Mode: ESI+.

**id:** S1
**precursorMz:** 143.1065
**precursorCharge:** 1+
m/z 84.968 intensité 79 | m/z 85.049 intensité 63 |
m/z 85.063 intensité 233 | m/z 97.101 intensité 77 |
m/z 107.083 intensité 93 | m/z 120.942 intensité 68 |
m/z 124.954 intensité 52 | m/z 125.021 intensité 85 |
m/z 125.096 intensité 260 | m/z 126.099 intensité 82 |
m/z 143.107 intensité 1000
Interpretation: C8H15O2+; most likely C8H14O2 as [M+H]+. No structure assigned. Eluted at 86 s.
Ranked candidates for C8H14O2 [M+H]+: gamma-Octanolactone, CCCCC1CCC(=O)O1 (0.19); 2,2-dimethyl-4-methylidene-1,3-dioxepane, C=C1CCCOC(C)(C)O1 (0.04); 1-(4-methyloxolan-2-yl)prop-2-en-1-ol, C=CC(O)C1CC(C)CO1 (0.04); not listed (0.73)
Annotated peaks: m/z 85.063 C5H9O+; m/z 97.101 C7H13+; m/z 125.096 C8H13O+; m/z 143.107 precursor

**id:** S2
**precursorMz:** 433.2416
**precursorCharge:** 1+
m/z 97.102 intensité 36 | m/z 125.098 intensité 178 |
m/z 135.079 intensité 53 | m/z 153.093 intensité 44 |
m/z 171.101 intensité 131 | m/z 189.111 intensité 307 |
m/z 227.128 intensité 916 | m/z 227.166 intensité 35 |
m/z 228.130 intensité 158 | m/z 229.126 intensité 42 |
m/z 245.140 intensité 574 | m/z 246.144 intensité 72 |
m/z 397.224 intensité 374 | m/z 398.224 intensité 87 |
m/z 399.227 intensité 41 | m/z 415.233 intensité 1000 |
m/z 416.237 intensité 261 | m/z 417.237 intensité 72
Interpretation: Tentative composition C21H37O9+. Eluted at 260 s.
Annotated peaks: m/z 125.098 C8H13O+; m/z 135.079 C9H11O+; m/z 153.093 C9H13O2+; m/z 171.101 C9H15O3+; m/z 189.111 C9H17O4+; m/z 227.128 C12H19O4+; m/z 245.140 C12H21O5+; m/z 397.224 C21H33O7+; m/z 415.233 C21H35O8+

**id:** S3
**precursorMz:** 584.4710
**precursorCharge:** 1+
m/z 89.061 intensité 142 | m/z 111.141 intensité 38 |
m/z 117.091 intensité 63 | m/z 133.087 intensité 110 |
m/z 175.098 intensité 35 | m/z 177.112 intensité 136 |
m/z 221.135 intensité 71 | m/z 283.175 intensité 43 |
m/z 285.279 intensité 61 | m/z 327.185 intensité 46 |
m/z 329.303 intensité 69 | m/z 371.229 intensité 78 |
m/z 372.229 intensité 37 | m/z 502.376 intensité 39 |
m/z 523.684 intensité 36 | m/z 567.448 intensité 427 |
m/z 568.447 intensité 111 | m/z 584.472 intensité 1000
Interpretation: The ion is C30H66NO9+. Eluted at 439 s.
Annotated peaks: m/z 89.061 C4H9O2+; m/z 117.091 C6H13O2+; m/z 133.087 C6H13O3+; m/z 175.098 C8H15O4+; m/z 177.112 C8H17O4+; m/z 283.175 C12H27O7+; m/z 285.279 C18H37O2+; m/z 371.229 C16H35O9+; m/z 567.448 C30H63O9+; m/z 568.447 C29H62NO9+; m/z 584.472 precursor

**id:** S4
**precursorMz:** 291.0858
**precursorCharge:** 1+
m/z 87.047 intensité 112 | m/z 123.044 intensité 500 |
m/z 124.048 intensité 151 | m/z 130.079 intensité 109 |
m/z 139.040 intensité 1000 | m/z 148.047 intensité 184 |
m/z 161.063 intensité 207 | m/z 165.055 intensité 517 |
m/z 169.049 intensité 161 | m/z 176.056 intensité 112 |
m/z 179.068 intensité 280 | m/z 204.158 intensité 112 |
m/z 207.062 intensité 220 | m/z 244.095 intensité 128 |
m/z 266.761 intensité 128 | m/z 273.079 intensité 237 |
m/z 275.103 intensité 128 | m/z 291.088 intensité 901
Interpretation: The ion is C15H15O6+. Eluted at 126 s.
Ranked candidates for C15H14O6 [M+H]+: epicatechin, Oc1cc(O)c2c(c1)OC(c1ccc(O)c(O)c1)C(O)C2 (0.25); 2-(2,3-dihydroxyphenyl)-3,4-dihydro-2H-chromene-3,5,7-triol, Oc1cc(O)c2c(c1)OC(c1cccc(O)c1O)C(O)C2 (0.08); 3`,4,4`,5,7-Pentahydroxyflavan, Oc1cc(O)c2c(c1)OC(c1ccc(O)c(O)c1)CC2O (0.06); not listed (0.61)
Annotated peaks: m/z 123.044 C7H7O2+; m/z 139.040 C7H7O3+; m/z 165.055 C9H9O3+; m/z 169.049 C8H9O4+; m/z 179.068 C10H11O3+; m/z 273.079 C15H13O5+; m/z 291.088 precursor

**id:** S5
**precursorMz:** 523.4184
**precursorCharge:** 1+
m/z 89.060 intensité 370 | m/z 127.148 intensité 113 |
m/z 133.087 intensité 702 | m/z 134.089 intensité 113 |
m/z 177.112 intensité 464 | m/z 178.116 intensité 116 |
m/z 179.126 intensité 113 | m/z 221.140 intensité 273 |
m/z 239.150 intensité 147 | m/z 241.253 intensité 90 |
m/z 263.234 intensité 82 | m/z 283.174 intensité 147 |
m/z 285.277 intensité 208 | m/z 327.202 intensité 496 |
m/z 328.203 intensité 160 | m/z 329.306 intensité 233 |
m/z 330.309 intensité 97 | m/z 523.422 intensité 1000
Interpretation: C28H59O8+; most likely C28H58O8 as [M+H]+. No structure assigned. Eluted at 439 s.
Ranked candidates for C28H58O8 [M+H]+: CCCCCCCCCCCCCCOCCOCCOCCOCCOCCOCCOCCO (0.45); not listed (0.55)
Annotated peaks: m/z 127.148 C9H19+; m/z 239.150 C10H23O6+; m/z 241.253 C16H33O+; m/z 283.174 C12H27O7+; m/z 285.277 C18H37O2+; m/z 327.202 C14H31O8+; m/z 329.306 C20H41O3+; m/z 523.422 precursor

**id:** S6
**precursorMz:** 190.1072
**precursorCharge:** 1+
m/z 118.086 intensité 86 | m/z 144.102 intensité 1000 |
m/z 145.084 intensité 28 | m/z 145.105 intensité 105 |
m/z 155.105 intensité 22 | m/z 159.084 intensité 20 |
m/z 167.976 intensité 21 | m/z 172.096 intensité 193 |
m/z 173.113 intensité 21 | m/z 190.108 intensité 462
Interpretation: The ion is C8H16NO4+. Eluted at 123 s.
Annotated peaks: m/z 118.086 C5H12NO2+; m/z 144.102 C7H14NO2+; m/z 172.096 C8H14NO3+; m/z 190.108 precursor

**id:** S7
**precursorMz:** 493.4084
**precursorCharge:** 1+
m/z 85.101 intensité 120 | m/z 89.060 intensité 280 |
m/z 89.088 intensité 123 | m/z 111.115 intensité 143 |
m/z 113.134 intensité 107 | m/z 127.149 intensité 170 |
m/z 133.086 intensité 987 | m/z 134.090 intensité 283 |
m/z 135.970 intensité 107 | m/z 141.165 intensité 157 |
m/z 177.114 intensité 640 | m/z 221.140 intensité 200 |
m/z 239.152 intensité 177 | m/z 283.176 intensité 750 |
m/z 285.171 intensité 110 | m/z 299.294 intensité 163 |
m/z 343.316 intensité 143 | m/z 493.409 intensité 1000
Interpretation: C27H57O7+; most likely C27H56O7 as [M+H]+. No structure assigned. Eluted at 459 s.
Ranked candidates for C27H56O7 [M+H]+: CCCCCCCCCCCCCCCOCCOCCOCCOCCOCCOCCO (0.45); CC(C)CCCC(C)CCCC(C)CCOCCOCCOCCOCCOCCOCCO (0.04); not listed (0.51)
Annotated peaks: m/z 85.101 C6H13+; m/z 111.115 C8H15+; m/z 113.134 C8H17+; m/z 127.149 C9H19+; m/z 141.165 C10H21+; m/z 239.152 C10H23O6+; m/z 283.176 C12H27O7+; m/z 299.294 C19H39O2+; m/z 493.409 precursor

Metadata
Organism or sample type: Homo sapiens
Instrument: maXis
Study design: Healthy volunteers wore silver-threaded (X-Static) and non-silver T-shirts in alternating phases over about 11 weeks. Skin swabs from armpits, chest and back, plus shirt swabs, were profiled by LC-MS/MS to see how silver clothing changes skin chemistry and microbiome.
Time: Week 9
Clinical group: healthy
Material: skin swab, lower back
Method: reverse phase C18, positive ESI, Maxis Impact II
Data set: Lululemon clothes study
